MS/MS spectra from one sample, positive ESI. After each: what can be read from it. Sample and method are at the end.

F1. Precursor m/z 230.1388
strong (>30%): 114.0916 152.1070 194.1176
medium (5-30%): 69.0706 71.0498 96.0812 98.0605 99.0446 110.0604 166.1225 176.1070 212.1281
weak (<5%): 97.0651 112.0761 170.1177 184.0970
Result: C11H20NO4+; most likely C11H19NO4 as [M+H]+. No structure assigned. Estimated probability 0.99. RT 2.6 min.
Peaks: m/z 212.1281 C11H18NO3+ (H2O lost); m/z 194.1176 C11H16NO2+ (2 H2O lost); m/z 184.0970 C9H14NO3+ (C2H6O lost); m/z 176.1070 C11H14NO+ (3 H2O lost); m/z 170.1177 C9H16NO2+ (C2H4O2 lost); m/z 166.1225 C10H16NO+ (CH2O2 + H2O lost); m/z 152.1070 C9H14NO+ (C2H6O3 lost); m/z 114.0916 C6H12NO+ (C5H8O3 lost); m/z 110.0604 C6H8NO+ (C5H12O3 lost); m/z 99.0446 C5H7O2+ (C6H13NO2 lost); m/z 98.0605 C5H8NO+ (C6H12O3 lost); m/z 96.0812 C6H10N+ (C5H10O4 lost); m/z 71.0498 C4H7O+ (C7H13NO3 lost); m/z 69.0706 C5H9+ (C6H11NO4 lost)

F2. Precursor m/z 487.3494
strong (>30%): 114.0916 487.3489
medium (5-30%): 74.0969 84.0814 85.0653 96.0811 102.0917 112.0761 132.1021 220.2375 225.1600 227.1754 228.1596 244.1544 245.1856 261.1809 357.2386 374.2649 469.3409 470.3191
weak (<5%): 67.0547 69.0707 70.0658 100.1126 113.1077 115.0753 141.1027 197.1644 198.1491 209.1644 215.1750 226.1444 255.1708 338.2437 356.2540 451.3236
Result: C24H47N4O6+; most likely C24H46N4O6 as [M+H]+. No structure assigned. Estimated probability 0.96. RT 2.6 min.
Peaks: m/z 487.3489 C24H47N4O6+ (precursor); m/z 469.3409 C24H45N4O5+ (H2O lost); m/z 357.2386 C18H33N2O5+ (C6H14N2O lost); m/z 261.1809 C12H25N2O4+; m/z 255.1708 C13H23N2O3+; m/z 244.1544 C12H22NO4+; m/z 228.1596 C12H22NO3+; m/z 227.1754 C12H23N2O2+; m/z 226.1444 C12H20NO3+; m/z 225.1600 C12H21N2O2+; m/z 198.1491 C11H20NO2+; m/z 141.1027 C7H13N2O+; m/z 132.1021 C6H14NO2+; m/z 115.0753 C6H11O2+; m/z 114.0916 C6H12NO+; m/z 113.1077 C6H13N2+; m/z 112.0761 C6H10NO+; m/z 102.0917 C5H12NO+; m/z 100.1126 C6H14N+; m/z 96.0811 C6H10N+; m/z 85.0653 C5H9O+; m/z 84.0814 C5H10N+; m/z 74.0969 C4H12N+; m/z 70.0658 C4H8N+; m/z 69.0707 C5H9+; m/z 67.0547 C5H7+

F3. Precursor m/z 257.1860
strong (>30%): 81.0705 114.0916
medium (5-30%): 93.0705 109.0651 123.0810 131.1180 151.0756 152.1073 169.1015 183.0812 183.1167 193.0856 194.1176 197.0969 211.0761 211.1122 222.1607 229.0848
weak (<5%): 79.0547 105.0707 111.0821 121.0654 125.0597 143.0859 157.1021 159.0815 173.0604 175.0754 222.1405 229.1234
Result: Composition C13H25N2O3+; not identified further. Estimated probability 0.98. RT 2.7 min.
Ranked candidates for C13H21NO3 [M+NH4]+: 6-(hept-6-ynoylamino)hexanoic acid, C#CCCCCC(=O)NCCCCCC(=O)O (0.30); not listed (0.70)
Peaks: m/z 194.1176 C11H16NO2+ (C2H9NO lost); m/z 157.1021 C12H13+ (CH12N2O3 lost); m/z 152.1073 C9H14NO+ (C4H11NO2 lost); m/z 143.0859 C11H11+ (C2H14N2O3 lost); m/z 131.1180 C6H15N2O+ (C7H10O2 lost); m/z 123.0810 C8H11O+ (C5H14N2O2 lost); m/z 114.0916 C6H12NO+ (C7H13NO2 lost); m/z 109.0651 C7H9O+ (C6H16N2O2 lost); m/z 93.0705 C7H9+ (C6H16N2O3 lost); m/z 81.0705 C6H9+ (C7H16N2O3 lost)

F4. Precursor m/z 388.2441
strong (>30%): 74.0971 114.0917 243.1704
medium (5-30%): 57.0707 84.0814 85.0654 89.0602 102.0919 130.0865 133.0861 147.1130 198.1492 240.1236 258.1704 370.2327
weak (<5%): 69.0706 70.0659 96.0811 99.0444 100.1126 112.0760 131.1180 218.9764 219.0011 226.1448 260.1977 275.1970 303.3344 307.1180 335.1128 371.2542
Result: C18H34N3O6+; most likely C18H33N3O6 as [M+H]+. No structure assigned. Estimated probability 0.86. RT 2.7 min.
Peaks: m/z 260.1977 C12H26N3O3+ (C6H8O3 lost); m/z 258.1704 C13H24NO4+ (C5H10N2O2 lost); m/z 243.1704 C12H23N2O3+ (C6H11NO3 lost); m/z 240.1236 C12H18NO4+ (C6H16N2O2 lost); m/z 198.1492 C11H20NO2+ (C7H14N2O4 lost); m/z 147.1130 C6H15N2O2+; m/z 133.0861 C6H13O3+; m/z 131.1180 C6H15N2O+; m/z 130.0865 C6H12NO2+; m/z 114.0917 C6H12NO+; m/z 112.0760 C6H10NO+; m/z 102.0919 C5H12NO+; m/z 99.0444 C5H7O2+; m/z 96.0811 C6H10N+; m/z 89.0602 C4H9O2+; m/z 85.0654 C5H9O+; m/z 84.0814 C5H10N+; m/z 74.0971 C4H12N+; m/z 69.0706 C5H9+; m/z 57.0707 C4H9+

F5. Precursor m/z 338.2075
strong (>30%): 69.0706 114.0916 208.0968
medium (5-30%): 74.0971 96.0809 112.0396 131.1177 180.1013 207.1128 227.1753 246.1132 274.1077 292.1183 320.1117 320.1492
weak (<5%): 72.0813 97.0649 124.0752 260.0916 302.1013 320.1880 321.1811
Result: C17H28N3O4+; most likely C17H27N3O4 as [M+H]+. No structure assigned. Estimated probability 0.96. RT 2.7 min.
Peaks: m/z 321.1811 C17H25N2O4+ (NH3 lost); m/z 246.1132 C14H16NO3+ (C3H12N2O lost); m/z 227.1753 C12H23N2O2+ (C5H5NO2 lost); m/z 208.0968 C11H14NO3+ (C6H14N2O lost); m/z 207.1128 C11H15N2O2+ (C6H13NO2 lost); m/z 131.1177 C6H15N2O+; m/z 124.0752 C7H10NO+; m/z 114.0916 C6H12NO+; m/z 112.0396 C5H6NO2+; m/z 96.0809 C6H10N+; m/z 74.0971 C4H12N+; m/z 69.0706 C5H9+

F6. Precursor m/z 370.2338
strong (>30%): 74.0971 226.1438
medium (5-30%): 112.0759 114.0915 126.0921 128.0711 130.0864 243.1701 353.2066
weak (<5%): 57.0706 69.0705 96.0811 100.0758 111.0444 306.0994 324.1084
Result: Composition C18H32N3O5+; not identified further. Estimated probability 0.97. RT 2.7 min.
Peaks: m/z 243.1701 C12H23N2O3+ (C6H9NO2 lost); m/z 226.1438 C12H20NO3+ (C6H12N2O2 lost); m/z 130.0864 C6H12NO2+; m/z 128.0711 C6H10NO2+; m/z 126.0921 C7H12NO+; m/z 114.0915 C6H12NO+; m/z 112.0759 C6H10NO+; m/z 100.0758 C5H10NO+; m/z 74.0971 C4H12N+; m/z 69.0705 C5H9+; m/z 57.0706 C4H9+

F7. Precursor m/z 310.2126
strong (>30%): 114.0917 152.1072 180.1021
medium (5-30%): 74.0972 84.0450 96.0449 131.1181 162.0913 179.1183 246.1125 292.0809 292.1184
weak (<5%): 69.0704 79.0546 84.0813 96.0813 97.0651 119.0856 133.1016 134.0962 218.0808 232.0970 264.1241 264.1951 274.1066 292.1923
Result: Composition C16H28N3O3+; not identified further. Estimated probability 0.99. RT 2.7 min.
Peaks: m/z 180.1021 C10H14NO2+ (C6H14N2O lost); m/z 179.1183 C10H15N2O+ (C6H13NO2 lost); m/z 162.0913 C10H12NO+ (C6H16N2O2 lost); m/z 152.1072 C9H14NO+ (C7H14N2O2 lost); m/z 134.0962 C9H12N+ (C7H16N2O3 lost); m/z 131.1181 C6H15N2O+ (C10H13NO2 lost); m/z 114.0917 C6H12NO+ (C10H16N2O2 lost); m/z 97.0651 C6H9O+; m/z 96.0449 C5H6NO+; m/z 84.0450 C4H6NO+; m/z 79.0546 C6H7+; m/z 74.0972 C4H12N+

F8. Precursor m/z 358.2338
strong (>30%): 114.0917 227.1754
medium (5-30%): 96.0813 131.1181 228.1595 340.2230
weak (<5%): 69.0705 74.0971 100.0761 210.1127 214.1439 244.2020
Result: Composition C17H32N3O5+; not identified further. Estimated probability 0.98. RT 2.8 min.
Peaks: m/z 228.1595 C12H22NO3+ (C5H10N2O2 lost); m/z 227.1754 C12H23N2O2+ (C5H9NO3 lost); m/z 214.1439 C11H20NO3+ (C6H12N2O2 lost); m/z 131.1181 C6H15N2O+; m/z 114.0917 C6H12NO+; m/z 96.0813 C6H10N+; m/z 74.0971 C4H12N+

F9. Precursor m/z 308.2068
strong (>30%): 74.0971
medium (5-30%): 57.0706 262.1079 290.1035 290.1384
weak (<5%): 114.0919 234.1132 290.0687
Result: Composition C14H30NO6+; not identified further. Another ion of the same compound would help confirm this. Estimated probability 0.96. RT 2.8 min.
Peaks: m/z 74.0971 C4H12N+; m/z 57.0706 C4H9+

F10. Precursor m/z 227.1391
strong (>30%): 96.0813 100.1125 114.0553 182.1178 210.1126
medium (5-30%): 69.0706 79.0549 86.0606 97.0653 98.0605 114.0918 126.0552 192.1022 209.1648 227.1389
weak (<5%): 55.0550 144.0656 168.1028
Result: Composition C11H19N2O3+; not identified further. Estimated probability 1.00. RT 2.8 min.
Peaks: m/z 227.1389 C11H19N2O3+ (precursor); m/z 210.1126 C11H16NO3+ (NH3 lost); m/z 192.1022 C11H14NO2+ (H2O + NH3 lost); m/z 182.1178 C10H16NO2+ (CH3NO lost); m/z 168.1028 C9H14NO2+ (C2H5NO lost); m/z 126.0552 C6H8NO2+ (C5H11NO lost); m/z 114.0918 C6H12NO+ (C5H7NO2 lost); m/z 114.0553 C5H8NO2+ (C6H11NO lost); m/z 100.1125 C6H14N+ (C5H5NO3 lost); m/z 98.0605 C5H8NO+ (C6H11NO2 lost); m/z 97.0653 C6H9O+ (C5H10N2O2 lost); m/z 96.0813 C6H10N+ (C5H9NO3 lost); m/z 86.0606 C4H8NO+ (C7H11NO2 lost); m/z 79.0549 C6H7+ (C5H12N2O3 lost); m/z 69.0706 C5H9+ (C6H10N2O3 lost)

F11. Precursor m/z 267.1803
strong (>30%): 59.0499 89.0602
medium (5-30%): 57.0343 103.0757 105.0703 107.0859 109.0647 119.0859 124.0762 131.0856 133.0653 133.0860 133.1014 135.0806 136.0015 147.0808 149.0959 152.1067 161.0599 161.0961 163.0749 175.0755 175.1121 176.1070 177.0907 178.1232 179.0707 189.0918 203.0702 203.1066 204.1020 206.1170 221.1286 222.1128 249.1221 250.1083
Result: C12H27O6+; most likely C12H26O6 as [M+H]+. No structure assigned. Estimated probability 0.97. RT 2.8 min.
Peaks: m/z 149.0959 C10H13O+ (C2H14O5 lost); m/z 135.0806 C9H11O+ (C3H16O5 lost); m/z 133.1014 C10H13+ (C2H14O6 lost); m/z 133.0860 C6H13O3+ (C6H14O3 lost); m/z 133.0653 C9H9O+ (C3H18O5 lost); m/z 131.0856 C10H11+ (C2H16O6 lost); m/z 119.0859 C9H11+ (C3H16O6 lost); m/z 109.0647 C7H9O+ (C5H18O5 lost); m/z 107.0859 C8H11+ (C4H16O6 lost); m/z 105.0703 C8H9+ (C4H18O6 lost); m/z 103.0757 C5H11O2+ (C7H16O4 lost); m/z 89.0602 C4H9O2+ (C8H18O4 lost); m/z 59.0499 C3H7O+; m/z 57.0343 C3H5O+

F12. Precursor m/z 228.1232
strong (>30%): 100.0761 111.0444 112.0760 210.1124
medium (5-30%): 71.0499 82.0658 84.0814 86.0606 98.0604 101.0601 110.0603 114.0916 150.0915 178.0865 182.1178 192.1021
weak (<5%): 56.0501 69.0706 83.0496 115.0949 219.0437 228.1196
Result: Composition C11H18NO4+; not identified further. Estimated probability 1.00. RT 2.8 min.
Peaks: m/z 210.1124 C11H16NO3+ (H2O lost); m/z 192.1021 C11H14NO2+ (2 H2O lost); m/z 182.1178 C10H16NO2+ (CH2O2 lost); m/z 178.0865 C10H12NO2+ (CH6O2 lost); m/z 150.0915 C9H12NO+ (C2H6O3 lost); m/z 114.0916 C6H12NO+ (C5H6O3 lost); m/z 112.0760 C6H10NO+ (C5H8O3 lost); m/z 111.0444 C6H7O2+ (C5H11NO2 lost); m/z 110.0603 C6H8NO+ (C5H10O3 lost); m/z 101.0601 C5H9O2+ (C6H9NO2 lost); m/z 100.0761 C5H10NO+ (C6H8O3 lost); m/z 98.0604 C5H8NO+ (C6H10O3 lost); m/z 86.0606 C4H8NO+ (C7H10O3 lost); m/z 84.0814 C5H10N+ (C6H8O4 lost); m/z 83.0496 C5H7O+ (C6H11NO3 lost); m/z 82.0658 C5H8N+ (C6H10O4 lost); m/z 71.0499 C4H7O+ (C7H11NO3 lost); m/z 69.0706 C5H9+ (C6H9NO4 lost)

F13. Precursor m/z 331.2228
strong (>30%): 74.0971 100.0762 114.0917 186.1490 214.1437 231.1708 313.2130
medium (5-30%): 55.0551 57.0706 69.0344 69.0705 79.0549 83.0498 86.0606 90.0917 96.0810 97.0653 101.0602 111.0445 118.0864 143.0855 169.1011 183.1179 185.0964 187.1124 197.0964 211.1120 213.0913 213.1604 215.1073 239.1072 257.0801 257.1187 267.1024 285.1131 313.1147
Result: C16H31N2O5+; most likely C16H30N2O5 as [M+H]+. No structure assigned. Estimated probability 0.94. RT 2.9 min.
Peaks: m/z 313.2130 C16H29N2O4+ (H2O lost); m/z 231.1708 C11H23N2O3+ (C5H8O2 lost); m/z 214.1437 C11H20NO3+ (C5H11NO2 lost); m/z 213.1604 C11H21N2O2+ (C5H10O3 lost); m/z 187.1124 C13H15O+ (C3H16N2O4 lost); m/z 186.1490 C10H20NO2+ (C6H11NO3 lost); m/z 185.0964 C13H13O+ (C3H18N2O4 lost); m/z 183.1179 C14H15+ (C2H16N2O5 lost); m/z 169.1011 C13H13+ (C3H18N2O5 lost); m/z 143.0855 C11H11+ (C5H20N2O5 lost); m/z 118.0864 C5H12NO2+; m/z 114.0917 C6H12NO+; m/z 111.0445 C6H7O2+; m/z 101.0602 C5H9O2+; m/z 100.0762 C5H10NO+; m/z 97.0653 C6H9O+; m/z 96.0810 C6H10N+; m/z 90.0917 C4H12NO+; m/z 86.0606 C4H8NO+; m/z 83.0498 C5H7O+; m/z 79.0549 C6H7+; m/z 74.0971 C4H12N+; m/z 69.0705 C5H9+; m/z 69.0344 C4H5O+; m/z 57.0706 C4H9+; m/z 55.0551 C4H7+

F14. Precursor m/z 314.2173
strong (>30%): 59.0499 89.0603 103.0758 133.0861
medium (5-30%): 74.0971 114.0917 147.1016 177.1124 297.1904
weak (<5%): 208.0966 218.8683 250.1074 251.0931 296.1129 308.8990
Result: Composition C13H32NO7+; not identified further. Estimated probability 1.00. RT 2.9 min.
Peaks: m/z 147.1016 C7H15O3+ (C6H17NO4 lost); m/z 133.0861 C6H13O3+ (C7H19NO4 lost); m/z 103.0758 C5H11O2+; m/z 89.0603 C4H9O2+; m/z 59.0499 C3H7O+

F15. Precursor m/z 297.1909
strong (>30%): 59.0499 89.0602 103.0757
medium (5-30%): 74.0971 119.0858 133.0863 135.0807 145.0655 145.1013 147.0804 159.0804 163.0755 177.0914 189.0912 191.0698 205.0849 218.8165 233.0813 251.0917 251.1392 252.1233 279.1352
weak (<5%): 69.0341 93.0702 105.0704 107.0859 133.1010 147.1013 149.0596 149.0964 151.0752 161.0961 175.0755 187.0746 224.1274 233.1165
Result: C13H29O7+; most likely C13H28O7 as [M+H]+. No structure assigned. Estimated probability 0.99. RT 2.9 min.
Ranked candidates for C13H28O7 [M+H]+: hexaethylene glycol monomethyl ether, COCCOCCOCCOCCOCCOCCO (0.50); not listed (0.50)
Peaks: m/z 163.0755 C10H11O2+ (C3H18O5 lost); m/z 161.0961 C11H13O+ (C2H16O6 lost); m/z 159.0804 C11H11O+ (C2H18O6 lost); m/z 151.0752 C9H11O2+ (C4H18O5 lost); m/z 149.0964 C10H13O+ (C3H16O6 lost); m/z 149.0596 C9H9O2+ (C4H20O5 lost); m/z 147.1013 C7H15O3+ (C6H14O4 lost); m/z 147.0804 C10H11O+ (C3H18O6 lost); m/z 145.1013 C11H13+ (C2H16O7 lost); m/z 145.0655 C10H9O+ (C3H20O6 lost); m/z 135.0807 C9H11O+ (C4H18O6 lost); m/z 133.1010 C10H13+ (C3H16O7 lost); m/z 133.0863 C6H13O3+ (C7H16O4 lost); m/z 119.0858 C9H11+ (C4H18O7 lost); m/z 107.0859 C8H11+ (C5H18O7 lost); m/z 105.0704 C8H9+ (C5H20O7 lost); m/z 103.0757 C5H11O2+ (C8H18O5 lost); m/z 89.0602 C4H9O2+; m/z 59.0499 C3H7O+

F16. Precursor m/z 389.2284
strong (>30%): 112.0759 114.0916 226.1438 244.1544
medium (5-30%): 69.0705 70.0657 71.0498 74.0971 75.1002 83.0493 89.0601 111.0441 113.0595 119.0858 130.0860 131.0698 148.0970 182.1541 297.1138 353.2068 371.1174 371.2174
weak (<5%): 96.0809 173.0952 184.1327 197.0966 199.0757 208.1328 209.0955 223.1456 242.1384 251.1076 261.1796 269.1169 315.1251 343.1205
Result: C18H33N2O7+; most likely C18H32N2O7 as [M+H]+. No structure assigned. Estimated probability 0.86. RT 2.9 min.
Peaks: m/z 244.1544 C12H22NO4+ (C6H11NO3 lost); m/z 226.1438 C12H20NO3+ (C6H13NO4 lost); m/z 197.0966 C14H13O+ (C4H20N2O6 lost); m/z 182.1541 C11H20NO+; m/z 148.0970 C6H14NO3+; m/z 131.0698 C6H11O3+; m/z 130.0860 C6H12NO2+; m/z 119.0858 C9H11+; m/z 114.0916 C6H12NO+; m/z 113.0595 C6H9O2+; m/z 112.0759 C6H10NO+; m/z 111.0441 C6H7O2+; m/z 96.0809 C6H10N+; m/z 89.0601 C4H9O2+; m/z 83.0493 C5H7O+; m/z 74.0971 C4H12N+; m/z 71.0498 C4H7O+; m/z 70.0657 C4H8N+; m/z 69.0705 C5H9+

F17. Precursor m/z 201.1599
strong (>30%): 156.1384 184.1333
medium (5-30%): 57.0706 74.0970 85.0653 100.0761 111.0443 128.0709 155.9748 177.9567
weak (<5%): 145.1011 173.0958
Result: C10H21N2O2+; most likely C10H20N2O2 as [M+H]+. No structure assigned. Class: Fatty Acyls. Estimated probability 0.98. RT 2.9 min.
Ranked candidates for C10H20N2O2 [M+H]+: N'-butylhexanediamide, CCCCNC(=O)CCCCC(N)=O (0.27); not listed (0.73)
Peaks: m/z 184.1333 C10H18NO2+ (NH3 lost); m/z 156.1384 C9H18NO+ (CH3NO lost); m/z 128.0709 C6H10NO2+ (C4H11N lost); m/z 100.0761 C5H10NO+ (C5H11NO lost); m/z 85.0653 C5H9O+ (C5H12N2O lost); m/z 74.0970 C4H12N+ (C6H9NO2 lost); m/z 57.0706 C4H9+ (C6H12N2O2 lost)

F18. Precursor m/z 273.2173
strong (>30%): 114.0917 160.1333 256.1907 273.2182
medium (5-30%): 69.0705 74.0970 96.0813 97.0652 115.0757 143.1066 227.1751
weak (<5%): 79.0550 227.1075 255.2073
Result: C14H29N2O3+; most likely C14H28N2O3 as [M+H]+. No structure assigned. Estimated probability 0.99. RT 2.9 min.
Ranked candidates for C14H28N2O3 [M+H]+: ethyl 6-(6-aminohexanoylamino)hexanoate, CCOC(=O)CCCCCNC(=O)CCCCCN (0.50); not listed (0.50)
Peaks: m/z 273.2182 C14H29N2O3+ (precursor); m/z 256.1907 C14H26NO3+ (NH3 lost); m/z 160.1333 C8H18NO2+ (C6H11NO lost); m/z 143.1066 C8H15O2+ (C6H14N2O lost); m/z 115.0757 C6H11O2+ (C8H18N2O lost); m/z 114.0917 C6H12NO+ (C8H17NO2 lost); m/z 97.0652 C6H9O+ (C8H20N2O2 lost); m/z 96.0813 C6H10N+ (C8H19NO3 lost); m/z 79.0550 C6H7+ (C8H22N2O3 lost); m/z 74.0970 C4H12N+ (C10H17NO3 lost); m/z 69.0705 C5H9+

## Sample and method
Source given for the study: environmental samples
MS platform: Q Exactive
This injection: material: seawater dissolved organic matter (PPL extract); method: LC-MS/MS positive mode, Q Exactive; setting: shipboard incubation experiment
Dataset: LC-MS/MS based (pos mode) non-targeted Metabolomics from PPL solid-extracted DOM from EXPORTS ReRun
Keywords: dom, EXPORTS, Marine Metabolomics
Accession: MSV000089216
